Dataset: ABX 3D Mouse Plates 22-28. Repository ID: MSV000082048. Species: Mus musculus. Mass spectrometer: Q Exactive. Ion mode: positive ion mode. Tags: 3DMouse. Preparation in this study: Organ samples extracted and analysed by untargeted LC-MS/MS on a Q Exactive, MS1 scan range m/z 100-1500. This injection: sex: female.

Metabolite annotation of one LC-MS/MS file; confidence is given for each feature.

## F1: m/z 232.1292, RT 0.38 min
{58.066, 165} C3H8N+
{60.081, 63} C3H10N+
{70.065, 180} C4H8N+
{71.069, 42}
{73.065, 61} C4H9O+
{86.060, 313} C4H8NO+
{86.097, 183} C5H12N+
{87.055, 120} C3H7N2O+
{90.055, 341} C3H8NO2+
{100.076, 200} C5H10NO+
{101.060, 68} C5H9O2+
{115.050, 103} C4H7N2O2+
{130.050, 64} C5H8NO3+
{132.077, 999} C4H10N3O2+
{134.060, 53} C8H8NO+ (CH10N2O3 lost)
{142.086, 62} C7H12NO2+ (C2H6N2O2 lost)
{143.090, 104}
{144.091, 204}
{154.098, 70} C7H12N3O+ (C2H6O3 lost)
{200.103, 847} C8H14N3O3+ (CH4O lost)
{214.119, 104} C9H16N3O3+ (H2O lost)
{232.129, 917} C9H18N3O4+ (precursor)
Interpretation: Likely formula C9H17N3O4 ([M+H]+, ion C9H18N3O4+). Class: Carboxylic acids and derivatives.

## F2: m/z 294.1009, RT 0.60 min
{90.875, 60}
{109.065, 73} C7H9O+
{123.080, 123} C8H11O+
{141.091, 118} C8H13O2+
{151.076, 259} C9H11O2+
{152.038, 567} C4H10NO3S+
{169.086, 407} C9H13O3+
{178.017, 95} C5H8NO4S+
{204.032, 117} C7H10NO4S+ (C4H10O2 lost)
{208.064, 392} C7H14NO4S+ (C4H6O2 lost)
{229.895, 66}
{276.092, 102}
{292.018, 72}
{294.102, 999} C11H20NO6S+ (precursor)
Interpretation: Composition C11H20NO6S+; not identified further.

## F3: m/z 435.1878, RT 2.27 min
{70.065, 761} C4H8N+
{81.070, 60} C6H9+
{127.087, 999} C6H11N2O+
{155.082, 484} C7H11N2O2+
{184.914, 63}
{213.087, 107} C9H13N2O4+
{270.109, 333} C11H16N3O5+
{426.919, 69}
Interpretation: Likely formula C20H26N4O7 ([M+H]+, ion C20H27N4O7+). Class: Polypeptides.
Ranked candidates for C20H26N4O7 [M+H]+: NCC(=O)N1CCCC1C(=O)NC(CC(=O)O)C(=O)NC(Cc1ccccc1)C(=O)O (in silico) (0.23); none of these (0.77)

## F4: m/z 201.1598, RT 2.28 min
{69.070, 76} C5H9+
{109.989, 42}
{139.112, 48} C9H15O+ (CH6N2O lost)
{139.123, 40} C8H15N2+ (C2H6O2 lost)
{155.899, 38}
{155.973, 53}
{165.138, 246} C10H17N2+ (2 H2O lost)
{177.957, 74}
{183.149, 166} C10H19N2O+ (H2O lost)
{201.160, 999} C10H21N2O2+ (precursor)
Interpretation: Likely formula C10H20N2O2 ([M+H]+, ion C10H21N2O2+).

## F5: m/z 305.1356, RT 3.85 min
{81.070, 64} C6H9+
{104.107, 94}
{117.070, 52} C9H9+
{184.074, 66} C10H8N4+•
{287.126, 104} C13H15N6O2+ (H2O lost)
{305.136, 999} C13H17N6O3+ (precursor)
Interpretation: Ion C13H17N6O3+; neutral C13H16N6O3, RDBE 9; structure open.

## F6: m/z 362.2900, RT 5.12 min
{58.007, 147}
{71.086, 219} C5H11+
{81.070, 245} C6H9+
{95.086, 260} C7H11+
{99.081, 257} C6H11O+
{109.101, 284} C8H13+
{155.107, 375} C9H15O2+
{173.118, 999} C9H17O3+
{187.133, 697} C10H19O3+
{271.169, 229}
Interpretation: Composition C19H40NO5+; not identified further. Class: Fatty Acyls.

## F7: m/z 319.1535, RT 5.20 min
{67.055, 92} C5H7+
{81.070, 100} C6H9+
{93.070, 90} C7H9+
{105.070, 225} C8H9+
{107.086, 96} C8H11+
{109.065, 222} C7H9O+
{111.080, 115} C7H11O+
{135.081, 668} C9H11O+
{184.074, 113} C9H12O4+•
{185.096, 94} C13H13O+
{197.081, 999} C10H13O4+
{205.087, 203} C12H13O3+
{221.081, 125} C12H13O4+ (C6H10O lost)
{227.106, 93} C15H15O2+ (C3H8O3 lost)
{235.096, 438} C13H15O4+ (C5H8O lost)
{237.113, 540} C13H17O4+ (C5H6O lost)
{245.117, 253} C15H17O3+ (C3H6O2 lost)
{259.131, 92}
{261.112, 411} C15H17O4+ (C3H6O lost)
{291.123, 298} C16H19O5+ (C2H4 lost)
{301.144, 121} C18H21O4+ (H2O lost)
{319.154, 323} C18H23O5+ (precursor)
Interpretation: Likely formula C18H22O5 ([M+H]+, ion C18H23O5+).

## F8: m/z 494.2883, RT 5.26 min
{57.070, 273} C4H9+
{62.061, 155} C2H8NO+
{67.055, 228} C5H7+
{69.070, 137} C5H9+
{81.070, 280} C6H9+
{83.086, 75} C6H11+
{93.070, 86} C7H9+
{95.086, 235} C7H11+
{109.102, 247} C8H13+
{121.102, 73} C9H13+
{123.117, 79} C9H15+
{127.112, 169} C8H15O+
{135.117, 81} C10H15+
{169.122, 235} C10H17O2+
{169.159, 83} C11H21O+
{183.138, 289} C11H19O2+
{251.237, 162} C17H31O+
{261.222, 73} C18H29O+
{279.233, 320} C18H31O2+
{353.269, 999} C21H37O4+
{354.272, 144}
{433.234, 267} C21H38O7P+ (C2H7NO lost)
Interpretation: Composition C23H45NO8P+; not identified further. Class: Glycerophospholipids.

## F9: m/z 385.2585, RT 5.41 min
{55.018, 498} C3H3O+
{55.055, 77} C4H7+
{69.070, 61} C5H9+
{71.049, 58} C4H7O+
{81.070, 165} C6H9+
{83.086, 190} C6H11+
{93.070, 165} C7H9+
{95.085, 76} C7H11+
{107.049, 62} C7H7O+
{109.101, 53} C8H13+
{111.081, 921} C7H11O+
{119.086, 55} C9H11+
{121.101, 182} C9H13+
{131.085, 76} C10H11+
{145.101, 64} C11H13+
{149.096, 136} C10H13O+
{163.112, 148} C11H15O+
{185.117, 73} C10H17O3+
{275.201, 999} C18H27O2+
{276.202, 62}
{293.211, 57} C18H29O3+ (C3H8O3 lost)
{367.248, 198} C21H35O5+ (H2O lost)
Interpretation: Likely formula C21H36O6 ([M+H]+, ion C21H37O6+).

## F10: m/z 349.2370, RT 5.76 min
{55.018, 142} C3H3O+
{55.055, 156} C4H7+
{67.055, 331} C5H7+
{79.055, 222} C6H7+
{81.070, 312} C6H9+
{83.086, 143} C6H11+
{91.054, 163} C7H7+
{93.070, 247} C7H9+
{95.086, 357} C7H11+
{105.070, 177} C8H9+
{107.086, 216} C8H11+
{109.101, 145} C8H13+
{119.086, 347} C9H11+
{121.101, 244} C9H13+
{123.080, 176} C8H11O+
{125.096, 200} C8H13O+
{131.085, 146} C10H11+
{133.101, 289} C10H13+
{151.112, 238} C10H15O+
{275.201, 393} C18H27O2+ (C3H6O2 lost)
{317.210, 184}
{349.236, 999} C21H33O4+ (precursor)
Interpretation: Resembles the [M+H-H2O]+ spectrum of FA 18:3;O2 (m/z 293.2111); the precursor differs by +C3H4O. 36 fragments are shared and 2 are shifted. That gives C21H33O4+. The link is tentative.

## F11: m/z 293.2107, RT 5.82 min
{67.055, 75} C5H7+
{71.086, 132} C5H11+
{81.034, 48} C5H5O+
{81.070, 69} C6H9+
{91.054, 44} C7H7+
{93.070, 70} C7H9+
{95.049, 108} C6H7O+
{95.086, 102} C7H11+
{99.081, 117} C6H11O+
{107.086, 57} C8H11+
{109.101, 42} C8H13+
{119.085, 51} C9H11+
{123.080, 45} C8H11O+
{137.096, 50}
{151.112, 999} C10H15O+
{152.116, 44}
{159.117, 57} C12H15+
{161.096, 44}
{165.128, 51} C11H17O+
{177.128, 135} C12H17O+
{275.201, 102} C18H27O2+ (H2O lost)
{293.211, 830} C18H29O3+ (precursor)
Interpretation: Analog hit: FA 18:3;O | [M+H]+ | delta -2.0157 | -H2. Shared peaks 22, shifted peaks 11. Ion C18H29O3+, neutral C18H28O3. The formula is firmer than the structure.

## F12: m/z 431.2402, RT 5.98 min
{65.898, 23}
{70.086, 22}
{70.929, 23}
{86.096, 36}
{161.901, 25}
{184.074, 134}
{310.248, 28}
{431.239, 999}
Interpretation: No confident match or formula.

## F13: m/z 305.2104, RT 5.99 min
{67.055, 253} C5H7+
{71.086, 503} C5H11+
{79.054, 464} C6H7+
{81.070, 409} C6H9+
{91.054, 432} C7H7+
{93.070, 797} C7H9+
{95.085, 389} C7H11+
{99.080, 446} C6H11O+
{107.049, 921} C7H7O+
{107.085, 378} C8H11+
{117.070, 240} C9H9+
{119.086, 277} C9H11+
{121.065, 245} C8H9O+
{131.086, 365} C10H11+
{135.080, 568} C9H11O+
{149.096, 645} C10H13O+
{151.112, 336} C10H15O+
{157.101, 290} C12H13+
{175.112, 456} C12H15O+
{177.127, 653} C12H17O+
{273.185, 392} C18H25O2+ (CH4O lost)
{305.210, 999} C19H29O3+ (precursor)
Interpretation: Composition C19H29O3+; not identified further.

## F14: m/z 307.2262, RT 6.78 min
{67.055, 47} C5H7+
{71.086, 94} C5H11+
{79.054, 41} C6H7+
{81.070, 184} C6H9+
{83.086, 39} C6H11+
{93.070, 58} C7H9+
{95.086, 109} C7H11+
{99.080, 91} C6H11O+
{107.086, 42} C8H11+
{109.065, 87} C7H9O+
{109.101, 54} C8H13+
{119.086, 42} C9H11+
{123.080, 134} C8H11O+
{133.102, 39} C10H13+
{137.096, 40} C9H13O+
{151.112, 372} C10H15O+
{159.117, 46} C12H15+
{177.127, 82} C12H17O+
{179.143, 334} C12H19O+
{247.205, 46}
{275.200, 134}
{307.227, 999} C19H31O3+ (precursor)
Interpretation: Level 3: related to FA 18:3;O, with +C (+12.0000 Da). (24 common, 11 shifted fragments) That gives C19H30O3 ([M+H]+). Treat the relationship as a lead only.

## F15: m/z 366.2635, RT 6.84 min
{55.055, 74} C4H7+
{71.086, 53} C5H11+
{81.070, 153} C6H9+
{83.086, 56} C6H11+
{93.070, 63} C7H9+
{95.049, 56} C6H7O+
{95.086, 55} C7H11+
{97.101, 118} C7H13+
{107.086, 147} C8H11+
{125.096, 209} C8H13O+
{140.144, 373} C9H18N+
{154.123, 128} C9H16NO+
{177.128, 49} C12H17O+
{182.154, 65} C11H20NO+
{274.216, 70} C18H28NO+ (C3H8O3 lost)
{275.200, 73} C18H27O2+ (C3H9NO2 lost)
{292.227, 268} C18H30NO2+ (C3H6O2 lost)
{306.243, 284} C19H32NO2+ (C2H4O2 lost)
{307.226, 419} C19H31O3+ (C2H5NO lost)
{324.253, 182} C19H34NO3+ (C2H2O lost)
{334.238, 72} C20H32NO3+ (CH4O lost)
{366.264, 999} C21H36NO4+ (precursor)
Interpretation: Composition C21H36NO4+; not identified further.

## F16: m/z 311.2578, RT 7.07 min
{55.055, 498} C4H7+
{57.034, 401} C3H5O+
{57.070, 559} C4H9+
{67.055, 496} C5H7+
{69.070, 906} C5H9+
{71.086, 480} C5H11+
{79.055, 293} C6H7+
{81.070, 939} C6H9+
{83.086, 765} C6H11+
{93.070, 350} C7H9+
{95.085, 898} C7H11+
{97.101, 317} C7H13+
{107.085, 228} C8H11+
{109.101, 393} C8H13+
{121.101, 481} C9H13+
{123.117, 245} C9H15+
{135.117, 411} C10H15+
{141.127, 125}
{155.143, 107}
{261.222, 127}
{279.231, 300}
{311.262, 999} C19H35O3+ (precursor)
Interpretation: Lipid MG 16:1 (C19H36O4, [M+H-H2O]+), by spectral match. Belongs to monoacylglycerol.

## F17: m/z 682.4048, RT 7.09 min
{57.070, 76} C4H9+
{71.085, 41} C5H11+
{86.097, 643} C5H12N+
{88.039, 171} C3H6NO2+
{95.085, 60} C7H11+
{98.984, 40}
{100.133, 38}
{109.101, 49} C8H13+
{111.044, 78} C6H7O2+
{111.958, 44}
{121.866, 50}
{146.982, 402} C2H5NaO4P+
{184.073, 999}
{185.077, 46}
{269.074, 40}
{341.306, 232} C21H41O3+
{497.349, 53}
{499.339, 491}
{500.345, 60}
{539.053, 45}
{623.332, 296} C31H53NaO9P+ (C3H9N lost)
{624.344, 60}
Interpretation: Composition C34H62NNaO9P+; not identified further.

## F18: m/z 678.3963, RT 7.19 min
{57.070, 170} C4H9+
{67.055, 78} C5H7+
{71.086, 167} C5H11+
{81.070, 190} C6H9+
{86.096, 111} C5H12N+
{91.054, 79} C7H7+
{95.086, 128} C7H11+
{105.070, 161} C8H9+
{109.065, 119} C7H9O+
{109.101, 73} C8H13+
{119.049, 64} C8H7O+
{133.065, 134} C9H9O+
{137.060, 342} C8H9O2+
{151.076, 272} C9H11O2+
{179.070, 91} C10H11O3+
{184.073, 999} C5H15NO4P+
{185.077, 101}
{197.081, 74} C10H13O4+
{215.092, 100} C10H15O5+
{271.118, 67} C13H19O6+
{341.306, 84} C21H41O3+
{537.378, 283} C31H53O7+
Interpretation: Composition C33H61NO11P+; not identified further. Class: Glycerophospholipids.

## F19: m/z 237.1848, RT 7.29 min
{67.055, 383} C5H7+
{69.070, 58} C5H9+
{79.055, 109} C6H7+
{81.070, 909} C6H9+
{83.086, 100} C6H11+
{93.070, 177} C7H9+
{95.086, 999} C7H11+
{97.065, 57} C6H9O+
{107.086, 255} C8H11+
{109.101, 407} C8H13+
{119.086, 90} C9H11+
{121.101, 325} C9H13+
{123.081, 60} C8H11O+
{123.117, 138} C9H15+
{131.086, 192}
{135.117, 102} C10H15+
{145.101, 54}
{163.148, 212} C12H19+ (C3H6O2 lost)
{177.164, 55}
{187.148, 327} C14H19+ (CH6O2 lost)
{205.159, 183} C14H21O+ (CH4O lost)
{237.185, 130} C15H25O2+ (precursor)
Interpretation: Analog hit: FA 18:3 methyl ester | [M+H]+ | delta -56.0626 | -C4H8. 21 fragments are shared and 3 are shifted. Likely C15H24O2, observed as [M+H]+. Suggests C4H8 fewer (shorter chain). The formula is firmer than the structure.

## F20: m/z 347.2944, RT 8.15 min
{81.070, 681} C6H9+
{93.070, 333} C7H9+
{95.085, 999} C7H11+
{99.044, 477} C5H7O2+
{107.086, 343} C8H11+
{109.102, 696} C8H13+
{121.101, 412} C9H13+
{123.117, 390} C9H15+
{125.096, 125} C8H13O+
{133.101, 313} C10H13+
{135.117, 283} C10H15+
{137.132, 441} C10H17+
{141.091, 370} C8H13O2+
{147.117, 279} C11H15+
{149.133, 229} C11H17+
{159.117, 146} C12H15+
{161.133, 256} C12H17+
{163.148, 312} C12H19+
{203.179, 123} C15H23+
{271.243, 307} C20H31+ (C3H8O2 lost)
{329.284, 156} C23H37O+ (H2O lost)
{347.295, 331} C23H39O2+ (precursor)
Interpretation: Composition C23H39O2+; not identified further.

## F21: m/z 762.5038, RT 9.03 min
{57.070, 72} C4H9+
{67.055, 47} C5H7+
{71.086, 42} C5H11+
{75.071, 38}
{83.086, 33}
{86.096, 51} C5H12N+
{95.086, 65} C7H11+
{120.966, 882}
{164.008, 999} C2H8NNaO4P+
{184.073, 447}
{262.916, 36}
{313.274, 72} C19H37O3+
{621.485, 182} C39H66NaO4+
Interpretation: Composition C41H74NNaO8P+; not identified further. Class: Glycerophospholipids.
